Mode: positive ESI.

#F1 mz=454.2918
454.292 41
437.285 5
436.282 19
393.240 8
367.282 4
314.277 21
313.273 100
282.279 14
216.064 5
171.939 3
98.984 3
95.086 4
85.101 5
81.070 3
Fragments are those of a lysophosphatidylethanolamine. Mass fits LPE 16:0, C21H44NO7P, as [M+H]+. It comes off at 9.8 min.
Peak assignments: 454.292 = precursor; 436.282 = C21H43NO6P+ (loss of H2O); 393.240 = C19H38O6P+ (loss of C2H7NO); 313.273 = C19H37O3+; 282.279 = C18H36NO+; 216.064 = C5H15NO6P+; 95.086 = C7H11+; 85.101 = C6H13+

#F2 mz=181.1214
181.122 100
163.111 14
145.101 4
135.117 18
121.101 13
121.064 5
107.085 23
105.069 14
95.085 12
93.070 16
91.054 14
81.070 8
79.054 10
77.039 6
Level 3: C11H16O2 | [M+H]+ | Dihydroactinidiolide or isomer | CC1(C)CCCC2(C)OC(=O)C=C12. (Organoheterocyclic compounds / Benzofurans). It comes off at 7.1 min.
Peak assignments: 181.122 = precursor; 163.111 = C11H15O+ (loss of H2O); 145.101 = C11H13+ (loss of 2 H2O); 135.117 = C10H15+ (loss of CH2O2); 121.101 = C9H13+ (loss of C2H4O2); 121.064 = C8H9O+ (loss of C3H8O); 107.085 = C8H11+ (loss of C3H6O2); 105.069 = C8H9+ (loss of C3H8O2); 95.085 = C7H11+ (loss of C4H6O2); 93.070 = C7H9+ (loss of C4H8O2); 91.054 = C7H7+ (loss of C4H10O2); 81.070 = C6H9+; 79.054 = C6H7+

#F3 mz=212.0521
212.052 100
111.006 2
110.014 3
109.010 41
Composition C13H10NS+; not identified further. Likely class: Benzothiazoles. Confidence 1.00. It comes off at 9.5 min.
Peak assignments: 212.052 = precursor; 109.010 = C6H5S+

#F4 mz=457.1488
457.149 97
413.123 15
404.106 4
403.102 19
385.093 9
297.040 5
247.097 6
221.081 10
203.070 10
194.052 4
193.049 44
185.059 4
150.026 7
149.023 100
Precursor ion composition C24H25O9+; no structure assigned. It comes off at 9.3 min.
Peak assignments: 457.149 = precursor; 413.123 = C22H21O8+ (loss of C2H4O); 403.102 = C20H19O9+ (loss of C4H6); 385.093 = C20H17O8+ (loss of C4H8O); 297.040 = C16H9O6+; 247.097 = C14H15O4+; 221.081 = C12H13O4+; 203.070 = C12H11O3+; 193.049 = C10H9O4+; 149.023 = C8H5O3+

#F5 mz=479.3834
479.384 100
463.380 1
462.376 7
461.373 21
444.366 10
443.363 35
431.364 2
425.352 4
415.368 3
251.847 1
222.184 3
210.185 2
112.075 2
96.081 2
C28H51N2O4+; most likely C28H50N2O4 as [M+H]+. No structure assigned. Confidence 0.89. It comes off at 6.3 min.
Peak assignments: 479.384 = precursor; 461.373 = C28H49N2O3+ (loss of H2O); 443.363 = C28H47N2O2+ (loss of 2 H2O); 431.364 = C27H47N2O2+ (loss of CH4O2); 425.352 = C28H45N2O+ (loss of 3 H2O); 415.368 = C27H47N2O+ (loss of CH2O2 + H2O); 222.184 = C14H24NO+; 210.185 = C13H24NO+; 112.075 = C6H10NO+; 96.081 = C6H10N+

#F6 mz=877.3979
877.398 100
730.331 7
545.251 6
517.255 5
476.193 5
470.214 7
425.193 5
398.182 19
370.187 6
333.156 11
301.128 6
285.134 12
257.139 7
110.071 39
C45H53N10O9+; most likely C45H52N10O9 as [M+H]+. No structure assigned. Likely class: Carboxylic acids and derivatives. Confidence 0.98. It comes off at 6.1 min.
Peak assignments: 877.398 = precursor; 285.134 = C15H17N4O2+; 110.071 = C5H8N3+
Candidates for C45H52N10O9 [M+H]+, with the chance of each: NC(=O)CCC1NC(=O)CNC(=O)C(Cc2ccccc2)NC(=O)C(Cc2cnc[nH]2)NC(=O)C(Cc2ccc(O)cc2)NC(=O)C2CCCN2C(=O)C(Cc2ccccc2)NC1=O (in silico), p=0.13; none of these, p=0.87

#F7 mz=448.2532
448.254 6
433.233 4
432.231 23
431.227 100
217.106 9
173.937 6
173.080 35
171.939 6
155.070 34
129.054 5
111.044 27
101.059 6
C21H38NO9+; most likely C21H34O9 as [M+NH4]+. No structure assigned. Confidence 0.93. It comes off at 8.3 min.
Peak assignments: 448.254 = precursor; 431.227 = C21H35O9+ (loss of NH3); 217.106 = C10H17O5+; 173.080 = C8H13O4+; 155.070 = C8H11O3+; 129.054 = C6H9O3+; 111.044 = C6H7O2+; 101.059 = C5H9O2+

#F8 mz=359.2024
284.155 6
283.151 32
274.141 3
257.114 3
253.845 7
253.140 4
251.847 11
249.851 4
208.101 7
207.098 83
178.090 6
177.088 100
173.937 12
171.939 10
Composition C14H27N6O5+; not identified further. Likely class: Organonitrogen compounds. Confidence 0.97. It comes off at 6.7 min.
Peak assignments: 283.151 = C11H19N6O3+ (loss of C3H8O2); 253.140 = C10H17N6O2+; 177.088 = C7H9N6+
Candidates for C14H28N6O6 [M+H-H2O]+, with the chance of each: COCN(CO)c1nc(N(COC)COC)nc(N(COC)COC)n1, p=0.30; none of these, p=0.70

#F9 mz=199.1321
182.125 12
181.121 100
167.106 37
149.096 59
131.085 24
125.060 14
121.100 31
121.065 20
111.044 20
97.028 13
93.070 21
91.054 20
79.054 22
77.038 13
Composition C11H19O3+; not identified further. Confidence 1.00. It comes off at 8.5 min.
Peak assignments: 181.121 = C11H17O2+ (loss of H2O); 167.106 = C10H15O2+ (loss of CH4O); 149.096 = C10H13O+ (loss of CH6O2); 131.085 = C10H11+ (loss of CH8O3); 125.060 = C7H9O2+ (loss of C4H10O); 121.100 = C9H13+ (loss of C2H6O3); 121.065 = C8H9O+ (loss of C3H10O2); 111.044 = C6H7O2+ (loss of C5H12O); 97.028 = C5H5O2+; 93.070 = C7H9+; 91.054 = C7H7+; 79.054 = C6H7+; 77.038 = C6H5+

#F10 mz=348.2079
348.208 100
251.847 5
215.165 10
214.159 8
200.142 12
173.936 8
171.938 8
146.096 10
No annotation. It comes off at 6.9 min.

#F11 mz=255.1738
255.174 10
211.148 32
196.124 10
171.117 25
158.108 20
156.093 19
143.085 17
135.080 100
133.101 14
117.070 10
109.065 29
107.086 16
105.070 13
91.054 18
Composition C18H23O+; not identified further. Confidence 0.99. It comes off at 11.8 min.
Peak assignments: 255.174 = precursor; 211.148 = C16H19+ (loss of C2H4O); 196.124 = C15H16+•; 171.117 = C13H15+ (loss of C5H8O); 158.108 = C12H14+•; 156.093 = C12H12+•; 143.085 = C11H11+; 135.080 = C9H11O+; 133.101 = C10H13+; 117.070 = C9H9+; 109.065 = C7H9O+; 107.086 = C8H11+; 105.070 = C8H9+; 91.054 = C7H7+

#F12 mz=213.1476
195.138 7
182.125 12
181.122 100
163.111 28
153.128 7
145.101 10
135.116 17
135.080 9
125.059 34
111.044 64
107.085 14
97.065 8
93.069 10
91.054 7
C12H21O3+; most likely C12H20O3 as [M+H]+. No structure assigned. Confidence 0.95. It comes off at 8.8 min.
Peak assignments: 195.138 = C12H19O2+ (loss of H2O); 181.122 = C11H17O2+ (loss of CH4O); 163.111 = C11H15O+ (loss of CH6O2); 153.128 = C10H17O+ (loss of C2H4O2); 145.101 = C11H13+ (loss of CH8O3); 135.116 = C10H15+ (loss of C2H6O3); 135.080 = C9H11O+ (loss of C3H10O2); 125.059 = C7H9O2+ (loss of C5H12O); 111.044 = C6H7O2+; 107.085 = C8H11+; 97.065 = C6H9O+; 93.069 = C7H9+; 91.054 = C7H7+
Candidates for C12H20O3 [M+H]+, with the chance of each: 3-hexylidene-4-methoxy-5-methyloxolan-2-one, CCCCCC=C1C(=O)OC(C)C1OC, p=0.06; 3-hexan-2-yl-4-(methoxymethyl)-2H-furan-5-one, CCCCC(C)C1=C(COC)C(=O)OC1, p=0.04; 5-methoxy-3,4-dimethyl-5-pentylfuran-2-one, CCCCCC1(OC)OC(=O)C(C)=C1C, p=0.04; none of these, p=0.86

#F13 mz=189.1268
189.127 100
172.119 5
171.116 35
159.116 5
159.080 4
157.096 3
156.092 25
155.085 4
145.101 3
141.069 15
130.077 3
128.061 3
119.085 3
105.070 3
Composition C13H17O+; not identified further. Confidence 0.99. It comes off at 8.6 min.
Peak assignments: 189.127 = precursor; 171.116 = C13H15+ (loss of H2O); 159.116 = C12H15+ (loss of CH2O); 159.080 = C11H11O+ (loss of C2H6); 156.092 = C12H12+•; 155.085 = C12H11+ (loss of CH6O); 145.101 = C11H13+ (loss of C2H4O); 141.069 = C11H9+ (loss of C2H8O); 119.085 = C9H11+ (loss of C4H6O); 105.070 = C8H9+ (loss of C5H8O)

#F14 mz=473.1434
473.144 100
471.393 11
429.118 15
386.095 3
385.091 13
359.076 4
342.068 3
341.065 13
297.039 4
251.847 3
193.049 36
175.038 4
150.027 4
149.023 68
C24H25O10+; most likely C24H24O10 as [M+H]+. No structure assigned. Likely class: Carboxylic acids and derivatives. Confidence 0.90. It comes off at 8.0 min.
Peak assignments: 473.144 = precursor; 429.118 = C22H21O9+ (loss of C2H4O); 385.091 = C20H17O8+ (loss of C4H8O2); 359.076 = C18H15O8+; 341.065 = C18H13O7+; 297.039 = C16H9O6+; 193.049 = C10H9O4+; 175.038 = C10H7O3+; 149.023 = C8H5O3+
Candidates for C24H24O10 [M+H]+, with the chance of each: O=C1OCCOCCOC(=O)c2ccc(cc2)C(=O)OCCOCCOC(=O)c2ccc1cc2, p=0.49; O=C1OCCOCCOC(=O)c2cccc(c2)C(=O)OCCOCCOC(=O)c2cccc1c2, p=0.10; O=C1OCCOCCOC(=O)c2ccccc2C(=O)OCCOCCOC(=O)c2ccccc21, p=0.05; none of these, p=0.36

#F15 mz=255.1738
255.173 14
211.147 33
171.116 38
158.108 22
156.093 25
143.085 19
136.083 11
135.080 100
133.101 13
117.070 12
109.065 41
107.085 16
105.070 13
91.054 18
Composition C18H23O+; not identified further. Confidence 0.99. It comes off at 11.8 min.
Peak assignments: 255.173 = precursor; 211.147 = C16H19+ (loss of C2H4O); 171.116 = C13H15+ (loss of C5H8O); 158.108 = C12H14+•; 156.093 = C12H12+•; 143.085 = C11H11+; 135.080 = C9H11O+; 133.101 = C10H13+; 117.070 = C9H9+; 109.065 = C7H9O+; 107.085 = C8H11+; 105.070 = C8H9+; 91.054 = C7H7+

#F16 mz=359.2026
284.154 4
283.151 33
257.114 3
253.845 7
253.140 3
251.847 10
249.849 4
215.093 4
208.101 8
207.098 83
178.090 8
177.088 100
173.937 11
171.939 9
Composition C14H27N6O5+; not identified further. Likely class: Organonitrogen compounds. Confidence 0.97. It comes off at 6.6 min.
Peak assignments: 283.151 = C11H19N6O3+ (loss of C3H8O2)
Candidates for C14H28N6O6 [M+H-H2O]+, with the chance of each: COCN(CO)c1nc(N(COC)COC)nc(N(COC)COC)n1, p=0.30; none of these, p=0.70

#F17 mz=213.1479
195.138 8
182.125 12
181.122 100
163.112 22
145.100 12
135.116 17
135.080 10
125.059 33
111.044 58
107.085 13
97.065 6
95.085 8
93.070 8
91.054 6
Composition C12H21O3+; not identified further. Confidence 1.00. It comes off at 8.7 min.
Peak assignments: 195.138 = C12H19O2+ (loss of H2O); 181.122 = C11H17O2+ (loss of CH4O); 163.112 = C11H15O+ (loss of CH6O2); 135.116 = C10H15+ (loss of C2H6O3); 135.080 = C9H11O+ (loss of C3H10O2); 125.059 = C7H9O2+ (loss of C5H12O); 111.044 = C6H7O2+; 107.085 = C8H11+; 97.065 = C6H9O+; 95.085 = C7H11+; 93.070 = C7H9+; 91.054 = C7H7+

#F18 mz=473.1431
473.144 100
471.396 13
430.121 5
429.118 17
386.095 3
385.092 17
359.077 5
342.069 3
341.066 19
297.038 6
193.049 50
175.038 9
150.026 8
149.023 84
C24H25O10+; most likely C24H24O10 as [M+H]+. No structure assigned. Likely class: Carboxylic acids and derivatives. Confidence 0.91. It comes off at 8.1 min.
Peak assignments: 473.144 = precursor; 429.118 = C22H21O9+ (loss of C2H4O); 385.092 = C20H17O8+ (loss of C4H8O2); 341.066 = C18H13O7+; 297.038 = C16H9O6+; 193.049 = C10H9O4+; 175.038 = C10H7O3+; 149.023 = C8H5O3+
Candidates for C24H24O10 [M+H]+, with the chance of each: O=C1OCCOCCOC(=O)c2ccc(cc2)C(=O)OCCOCCOC(=O)c2ccc1cc2, p=0.49; O=C1OCCOCCOC(=O)c2cccc(c2)C(=O)OCCOCCOC(=O)c2cccc1c2, p=0.10; O=C1OCCOCCOC(=O)c2ccccc2C(=O)OCCOCCOC(=O)c2ccccc21, p=0.05; none of these, p=0.36

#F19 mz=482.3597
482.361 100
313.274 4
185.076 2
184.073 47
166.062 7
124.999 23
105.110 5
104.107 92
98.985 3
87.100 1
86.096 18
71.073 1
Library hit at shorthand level: LPC O-16:0 | C24H52NO6P | [M+H]+. Class: ether lysophosphatidylcholine. It comes off at 10.2 min.
Peak assignments: 482.361 = precursor; 184.073 = C5H15NO4P+; 166.062 = C5H13NO3P+; 124.999 = C2H6O4P+; 104.107 = C5H14NO+; 98.985 = H4O4P+; 86.096 = C5H12N+

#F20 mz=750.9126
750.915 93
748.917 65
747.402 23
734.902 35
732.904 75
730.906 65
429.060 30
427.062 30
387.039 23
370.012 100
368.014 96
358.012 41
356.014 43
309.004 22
Formula C21H8BrF3N10O11 ([M+K]+), rings plus double bonds: 21. No structure assigned. It comes off at 6.1 min.

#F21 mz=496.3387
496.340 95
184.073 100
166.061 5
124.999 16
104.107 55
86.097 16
lysophosphatidylcholine; LPC 16:0; C24H50NO7P; [M+H]+. It comes off at 9.8 min.
Peak assignments: 496.340 = precursor; 184.073 = C5H15NO4P+; 124.999 = C2H6O4P+; 104.107 = C5H14NO+; 86.097 = C5H12N+

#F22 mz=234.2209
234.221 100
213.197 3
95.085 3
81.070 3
Composition C16H28N+; not identified further. Confidence 0.97. It comes off at 7.1 min.
Peak assignments: 234.221 = precursor; 95.085 = C7H11+; 81.070 = C6H9+

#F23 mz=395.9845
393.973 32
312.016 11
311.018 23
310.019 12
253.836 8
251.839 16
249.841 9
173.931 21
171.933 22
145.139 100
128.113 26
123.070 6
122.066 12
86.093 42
No confident match or formula. It comes off at 5.7 min.

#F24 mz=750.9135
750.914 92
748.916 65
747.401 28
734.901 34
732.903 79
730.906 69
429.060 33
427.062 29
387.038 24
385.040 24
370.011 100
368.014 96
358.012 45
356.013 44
Level 4: C21H8BrF3N10O11 | [M+K]+. It comes off at 6.1 min.

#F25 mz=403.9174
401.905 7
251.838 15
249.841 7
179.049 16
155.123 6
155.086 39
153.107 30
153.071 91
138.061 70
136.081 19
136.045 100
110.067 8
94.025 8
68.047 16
Not annotated. It comes off at 5.7 min.

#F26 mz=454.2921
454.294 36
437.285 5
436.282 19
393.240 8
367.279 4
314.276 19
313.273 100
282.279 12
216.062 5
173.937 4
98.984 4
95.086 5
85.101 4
[M+H]+ of LPE 16:0, C21H44NO7P (rule-based lipid annotation). It comes off at 9.8 min.
Peak assignments: 454.294 = precursor; 436.282 = C21H43NO6P+ (loss of H2O); 393.240 = C19H38O6P+ (loss of C2H7NO); 313.273 = C19H37O3+; 282.279 = C18H36NO+; 216.062 = C5H15NO6P+; 98.984 = H4O4P+; 95.086 = C7H11+; 85.101 = C6H13+

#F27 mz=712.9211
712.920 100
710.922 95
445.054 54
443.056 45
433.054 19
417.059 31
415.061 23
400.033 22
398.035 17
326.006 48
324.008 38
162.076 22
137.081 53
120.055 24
Unassigned. It comes off at 6.0 min.

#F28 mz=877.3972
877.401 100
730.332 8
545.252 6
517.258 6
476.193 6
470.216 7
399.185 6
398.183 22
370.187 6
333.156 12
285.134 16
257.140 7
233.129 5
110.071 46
C45H53N10O9+; most likely C45H52N10O9 as [M+H]+. No structure assigned. Likely class: Carboxylic acids and derivatives. Confidence 0.98. It comes off at 6.1 min.
Peak assignments: 877.401 = precursor; 370.187 = C19H24N5O3+; 285.134 = C15H17N4O2+; 257.140 = C14H17N4O+; 233.129 = C13H17N2O2+; 110.071 = C5H8N3+
Candidates for C45H52N10O9 [M+H]+, with the chance of each: NC(=O)CCC1NC(=O)CNC(=O)C(Cc2ccccc2)NC(=O)C(Cc2cnc[nH]2)NC(=O)C(Cc2ccc(O)cc2)NC(=O)C2CCCN2C(=O)C(Cc2ccccc2)NC1=O (in silico), p=0.13; none of these, p=0.87

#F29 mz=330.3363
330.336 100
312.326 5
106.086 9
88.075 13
Composition C20H44NO2+; not identified further. Confidence 1.00. It comes off at 10.1 min.
Peak assignments: 330.336 = precursor; 312.326 = C20H42NO+ (loss of H2O)

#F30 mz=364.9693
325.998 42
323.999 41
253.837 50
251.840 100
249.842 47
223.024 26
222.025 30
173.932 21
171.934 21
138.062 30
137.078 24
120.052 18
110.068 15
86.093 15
Not annotated. It comes off at 5.8 min.

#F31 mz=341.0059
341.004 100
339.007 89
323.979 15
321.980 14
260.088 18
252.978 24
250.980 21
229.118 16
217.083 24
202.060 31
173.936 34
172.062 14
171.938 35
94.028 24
Not annotated. It comes off at 5.9 min.

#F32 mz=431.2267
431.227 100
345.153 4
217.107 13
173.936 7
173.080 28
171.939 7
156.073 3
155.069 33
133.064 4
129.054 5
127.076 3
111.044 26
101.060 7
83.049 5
Composition C21H35O9+; not identified further. This ion alone may not settle the call. Confidence 0.94. It comes off at 8.3 min.
Peak assignments: 431.227 = precursor; 345.153 = C16H25O8+ (loss of C5H10O); 217.107 = C10H17O5+; 173.080 = C8H13O4+; 155.069 = C8H11O3+; 133.064 = C9H9O+; 129.054 = C6H9O3+; 127.076 = C7H11O2+; 111.044 = C6H7O2+; 101.060 = C5H9O2+; 83.049 = C5H7O+

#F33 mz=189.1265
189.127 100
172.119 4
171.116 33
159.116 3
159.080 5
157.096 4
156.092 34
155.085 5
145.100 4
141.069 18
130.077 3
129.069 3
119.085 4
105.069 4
Composition C13H17O+; not identified further. Confidence 1.00. It comes off at 8.6 min.
Peak assignments: 189.127 = precursor; 171.116 = C13H15+ (loss of H2O); 159.116 = C12H15+ (loss of CH2O); 159.080 = C11H11O+ (loss of C2H6); 156.092 = C12H12+•; 155.085 = C12H11+ (loss of CH6O); 141.069 = C11H9+ (loss of C2H8O); 129.069 = C10H9+ (loss of C3H8O); 119.085 = C9H11+ (loss of C4H6O); 105.069 = C8H9+ (loss of C5H8O)

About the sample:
Organism: Stylissa (sponge)
Study design: Marine sponges of many genera from several tropical locations were profiled by LC-MS/MS to study bromotyrosine alkaloids and their link to the microbiome. The design is observational, comparing sponge genera, with technical replicate injections per specimen.
Setting: Guam
Material: frozen sponge tissue
Extract: dichloromethane-methanol (1:1)
Method: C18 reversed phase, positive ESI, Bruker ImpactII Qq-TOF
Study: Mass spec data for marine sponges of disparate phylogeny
